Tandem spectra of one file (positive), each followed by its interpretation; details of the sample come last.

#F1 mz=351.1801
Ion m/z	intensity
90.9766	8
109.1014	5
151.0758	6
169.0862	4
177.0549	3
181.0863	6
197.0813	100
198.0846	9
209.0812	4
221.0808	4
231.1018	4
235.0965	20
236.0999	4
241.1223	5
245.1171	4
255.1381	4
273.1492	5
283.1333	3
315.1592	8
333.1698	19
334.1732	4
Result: C19H27O6+; most likely C19H26O6 as [M+H]+. No structure assigned. tR 285 s.
Annotated peaks: 109.1014 = C8H13+; 151.0758 = C9H11O2+; 181.0863 = C10H13O3+ (C9H14O3 lost); 197.0813 = C10H13O4+ (C9H14O2 lost); 209.0812 = C11H13O4+ (C8H14O2 lost); 221.0808 = C12H13O4+ (C7H14O2 lost); 231.1018 = C14H15O3+ (C5H12O3 lost); 235.0965 = C13H15O4+ (C6H12O2 lost); 241.1223 = C16H17O2+ (C3H10O4 lost); 245.1171 = C15H17O3+ (C4H10O3 lost); 255.1381 = C17H19O2+ (C2H8O4 lost); 273.1492 = C17H21O3+ (C2H6O3 lost); 315.1592 = C19H23O4+ (2 H2O lost); 333.1698 = C19H25O5+ (H2O lost)

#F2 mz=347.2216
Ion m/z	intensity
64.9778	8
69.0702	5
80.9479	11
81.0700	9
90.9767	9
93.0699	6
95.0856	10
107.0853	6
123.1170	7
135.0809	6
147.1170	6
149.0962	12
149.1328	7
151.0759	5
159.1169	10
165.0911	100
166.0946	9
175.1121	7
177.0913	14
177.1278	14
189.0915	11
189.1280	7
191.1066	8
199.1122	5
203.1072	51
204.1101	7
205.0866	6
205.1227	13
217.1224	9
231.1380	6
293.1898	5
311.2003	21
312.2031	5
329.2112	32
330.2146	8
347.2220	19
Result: C21H31O4+; most likely C21H30O4 as [M+H]+. No structure assigned. tR 287 s.
Chance of each structure for C21H30O4 [M+H]+: 0.13 Cc1c(C)c2c(c(C)c1O)C=CC(C)(CCCC(C)CCC(=O)O)O2 (in silico); 0.87 something else
Annotated peaks: 69.0702 = C5H9+; 81.0700 = C6H9+; 93.0699 = C7H9+; 95.0856 = C7H11+; 107.0853 = C8H11+; 123.1170 = C9H15+; 135.0809 = C9H11O+; 147.1170 = C11H15+; 149.0962 = C10H13O+ (C11H18O3 lost); 149.1328 = C11H17+ (C10H14O4 lost); 151.0759 = C9H11O2+ (C12H20O2 lost); 159.1169 = C12H15+ (C9H16O4 lost); 165.0911 = C10H13O2+ (C11H18O2 lost); 175.1121 = C12H15O+ (C9H16O3 lost); 177.0913 = C11H13O2+ (C10H18O2 lost); 177.1278 = C12H17O+ (C9H14O3 lost); 189.0915 = C12H13O2+ (C9H18O2 lost); 189.1280 = C13H17O+ (C8H14O3 lost); 191.1066 = C12H15O2+ (C9H16O2 lost); 199.1122 = C14H15O+ (C7H16O3 lost); 203.1072 = C13H15O2+ (C8H16O2 lost); 205.0866 = C12H13O3+ (C9H18O lost); 205.1227 = C13H17O2+ (C8H14O2 lost); 217.1224 = C14H17O2+ (C7H14O2 lost); 231.1380 = C15H19O2+ (C6H12O2 lost); 293.1898 = C21H25O+ (3 H2O lost); 311.2003 = C21H27O2+ (2 H2O lost); 329.2112 = C21H29O3+ (H2O lost); 347.2220 = C21H31O4+ precursor

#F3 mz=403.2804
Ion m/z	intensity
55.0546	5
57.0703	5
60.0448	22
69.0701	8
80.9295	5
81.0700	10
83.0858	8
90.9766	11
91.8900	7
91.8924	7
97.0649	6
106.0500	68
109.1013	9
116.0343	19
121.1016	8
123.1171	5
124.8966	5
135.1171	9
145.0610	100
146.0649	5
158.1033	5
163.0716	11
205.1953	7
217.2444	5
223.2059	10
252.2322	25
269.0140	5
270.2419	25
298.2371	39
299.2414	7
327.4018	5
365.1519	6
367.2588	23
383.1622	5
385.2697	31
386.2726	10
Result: C20H39N2O6+; most likely C20H38N2O6 as [M+H]+. No structure assigned. Likely class: Carboxylic acids and derivatives. tR 290 s.
Chance of each structure for C20H38N2O6 [M+H]+: 0.12 CC(C)CCCCCCCCCC(O)CC(=O)NCC(=O)NC(CO)C(=O)O (in silico); 0.06 CCCCCCCCCCCCC(O)CC(=O)NCC(=O)NC(CO)C(=O)O (in silico); 0.82 something else
Annotated peaks: 55.0546 = C4H7+; 57.0703 = C4H9+; 60.0448 = C2H6NO+; 69.0701 = C5H9+; 81.0700 = C6H9+; 83.0858 = C6H11+; 97.0649 = C6H9O+; 106.0500 = C3H8NO3+; 109.1013 = C8H13+; 116.0343 = C4H6NO3+; 121.1016 = C9H13+; 123.1171 = C9H15+; 135.1171 = C10H15+; 145.0610 = C5H9N2O3+; 163.0716 = C5H11N2O4+; 205.1953 = C15H25+ (C5H14N2O6 lost); 223.2059 = C15H27O+ (C5H12N2O5 lost); 252.2322 = C16H30NO+ (C4H9NO5 lost); 298.2371 = C17H32NO3+ (C3H7NO3 lost); 367.2588 = C20H35N2O4+ (2 H2O lost); 385.2697 = C20H37N2O5+ (H2O lost)

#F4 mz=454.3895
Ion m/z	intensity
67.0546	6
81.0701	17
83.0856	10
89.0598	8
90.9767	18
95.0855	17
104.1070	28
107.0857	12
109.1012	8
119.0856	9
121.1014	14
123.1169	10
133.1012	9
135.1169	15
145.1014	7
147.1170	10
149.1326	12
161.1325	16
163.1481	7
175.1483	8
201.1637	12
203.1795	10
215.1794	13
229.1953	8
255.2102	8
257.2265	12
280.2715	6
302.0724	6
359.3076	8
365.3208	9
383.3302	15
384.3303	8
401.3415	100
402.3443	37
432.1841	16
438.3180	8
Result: Composition C27H52NO4+; not identified further. Likely class: Steroids and steroid derivatives. tR 295 s.
Annotated peaks: 67.0546 = C5H7+; 81.0701 = C6H9+; 83.0856 = C6H11+; 95.0855 = C7H11+; 107.0857 = C8H11+; 109.1012 = C8H13+; 119.0856 = C9H11+; 121.1014 = C9H13+; 123.1169 = C9H15+; 133.1012 = C10H13+; 135.1169 = C10H15+; 145.1014 = C11H13+; 147.1170 = C11H15+; 149.1326 = C11H17+; 161.1325 = C12H17+; 163.1481 = C12H19+; 175.1483 = C13H19+; 201.1637 = C15H21+; 203.1795 = C15H23+; 215.1794 = C16H23+; 229.1953 = C17H25+; 365.3208 = C27H41+ (H11NO4 lost); 383.3302 = C27H43O+ (H9NO3 lost); 401.3415 = C27H45O2+ (2 H2O + NH3 lost)

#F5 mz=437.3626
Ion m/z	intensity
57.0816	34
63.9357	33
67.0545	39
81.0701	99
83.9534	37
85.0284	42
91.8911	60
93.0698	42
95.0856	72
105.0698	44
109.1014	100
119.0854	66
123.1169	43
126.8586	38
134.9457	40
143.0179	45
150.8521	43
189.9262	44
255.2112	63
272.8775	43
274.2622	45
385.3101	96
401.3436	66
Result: Composition C27H49O4+; not identified further. tR 296 s.
Annotated peaks: 67.0545 = C5H7+; 81.0701 = C6H9+; 85.0284 = C4H5O2+; 93.0698 = C7H9+; 95.0856 = C7H11+; 105.0698 = C8H9+; 109.1014 = C8H13+; 119.0854 = C9H11+; 123.1169 = C9H15+; 385.3101 = C26H41O2+ (CH8O2 lost)

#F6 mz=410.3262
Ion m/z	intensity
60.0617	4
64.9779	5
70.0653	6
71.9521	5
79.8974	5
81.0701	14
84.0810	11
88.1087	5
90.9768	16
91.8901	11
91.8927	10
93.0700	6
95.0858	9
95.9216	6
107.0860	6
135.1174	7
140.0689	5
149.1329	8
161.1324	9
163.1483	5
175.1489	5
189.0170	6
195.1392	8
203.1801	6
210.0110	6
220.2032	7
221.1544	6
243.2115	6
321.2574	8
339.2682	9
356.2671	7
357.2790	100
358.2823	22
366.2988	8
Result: [M+NH4]+ of C24H40O4: Hyodeoxycholic acid, CC(CCC(=O)O)C1CCC2C3CC(O)C4CC(O)CCC4(C)C3CCC12C, or an isomer much like it. Likely class: Steroids and steroid derivatives. tR 298 s.
Chance of each structure for C24H40O4 [M+NH4]+: 0.28 Hyodeoxycholic acid, CC(CCC(=O)O)C1CCC2C3CC(O)C4CC(O)CCC4(C)C3CCC12C; 0.11 CC(CCC(=O)O)C1CCC2C3CCC4CC(O)CCC4(C)C3C(O)CC12C; 0.11 ChenoDeoxyCholic acid, CC(CCC(=O)O)C1CCC2C3C(O)CC4CC(O)CCC4(C)C3CCC12C; 0.07 11beta,12beta-Dihydroxy-5beta-cholan-24-oic Acid, CC(CCC(=O)O)C1CCC2C3CCC4CCCCC4(C)C3C(O)C(O)C12C; 0.07 1beta,3alpha-Dihydroxy-5beta-cholan-24-oic Acid, CC(CCC(=O)O)C1CCC2C3CCC4CC(O)CC(O)C4(C)C3CCC12C; 0.36 something else
Annotated peaks: 81.0701 = C6H9+; 93.0700 = C7H9+; 95.0858 = C7H11+; 107.0860 = C8H11+; 135.1174 = C10H15+; 149.1329 = C11H17+; 161.1324 = C12H17+; 163.1483 = C12H19+; 175.1489 = C13H19+; 203.1801 = C15H23+; 221.1544 = C14H21O2+ (C10H23NO2 lost); 321.2574 = C24H33+ (H11NO4 lost); 339.2682 = C24H35O+ (H9NO3 lost); 357.2790 = C24H37O2+ (2 H2O + NH3 lost)

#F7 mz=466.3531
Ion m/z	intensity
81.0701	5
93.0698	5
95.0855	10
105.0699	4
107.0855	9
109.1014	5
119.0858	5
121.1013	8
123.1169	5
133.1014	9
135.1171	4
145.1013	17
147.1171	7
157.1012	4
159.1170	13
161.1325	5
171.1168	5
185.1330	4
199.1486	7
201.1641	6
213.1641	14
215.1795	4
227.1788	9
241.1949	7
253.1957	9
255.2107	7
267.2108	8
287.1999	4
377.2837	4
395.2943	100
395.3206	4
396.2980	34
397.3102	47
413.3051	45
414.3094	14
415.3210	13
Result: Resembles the [M+NH4]+ spectrum of trihydroxycholestanoic acid (CC(CCCC(C)C1CCC2C3C(O)CC4CC(O)CCC4(C)C3CC(O)C12C)C(=O)O, m/z 468.3684); the precursor differs by -H2. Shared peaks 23, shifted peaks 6. Formula C27H44O5, [M+NH4]+. The formula is firmer than the structure. tR 301 s.
Annotated peaks: 81.0701 = C6H9+; 93.0698 = C7H9+; 95.0855 = C7H11+; 105.0699 = C8H9+; 107.0855 = C8H11+; 109.1014 = C8H13+; 119.0858 = C9H11+; 121.1013 = C9H13+; 123.1169 = C9H15+; 133.1014 = C10H13+; 135.1171 = C10H15+; 145.1013 = C11H13+; 147.1171 = C11H15+; 157.1012 = C12H13+; 159.1170 = C12H15+; 161.1325 = C12H17+; 171.1168 = C13H15+; 185.1330 = C14H17+; 199.1486 = C15H19+; 201.1641 = C15H21+; 213.1641 = C16H21+; 215.1795 = C16H23+; 227.1788 = C17H23+; 241.1949 = C18H25+; 253.1957 = C19H25+; 255.2107 = C19H27+; 377.2837 = C27H37O+ (H11NO4 lost); 395.2943 = C27H39O2+ (H9NO3 lost); 413.3051 = C27H41O3+ (2 H2O + NH3 lost)

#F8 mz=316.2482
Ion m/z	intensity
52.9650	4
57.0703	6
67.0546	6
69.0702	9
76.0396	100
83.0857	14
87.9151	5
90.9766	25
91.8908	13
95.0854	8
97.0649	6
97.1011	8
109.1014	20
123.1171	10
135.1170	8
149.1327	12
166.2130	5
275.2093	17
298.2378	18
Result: Composition C17H34NO4+; not identified further. Likely class: Carboxylic acids and derivatives. tR 313 s.
Annotated peaks: 57.0703 = C4H9+; 67.0546 = C5H7+; 69.0702 = C5H9+; 76.0396 = C2H6NO2+; 83.0857 = C6H11+; 95.0854 = C7H11+; 97.0649 = C6H9O+; 97.1011 = C7H13+; 109.1014 = C8H13+; 123.1171 = C9H15+ (C8H19NO4 lost); 135.1170 = C10H15+ (C7H19NO4 lost); 149.1327 = C11H17+ (C6H17NO4 lost); 298.2378 = C17H32NO3+ (H2O lost)

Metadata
Species: Homo sapiens
Mass spectrometer: Q Exactive
Study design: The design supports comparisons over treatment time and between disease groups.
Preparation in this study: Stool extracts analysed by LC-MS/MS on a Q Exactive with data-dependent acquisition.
Time: week 3
Material: feces
Clinical group: inflammatory bowel disease
Project: Untargeted Metabolomics Samples UCSD
MassIVE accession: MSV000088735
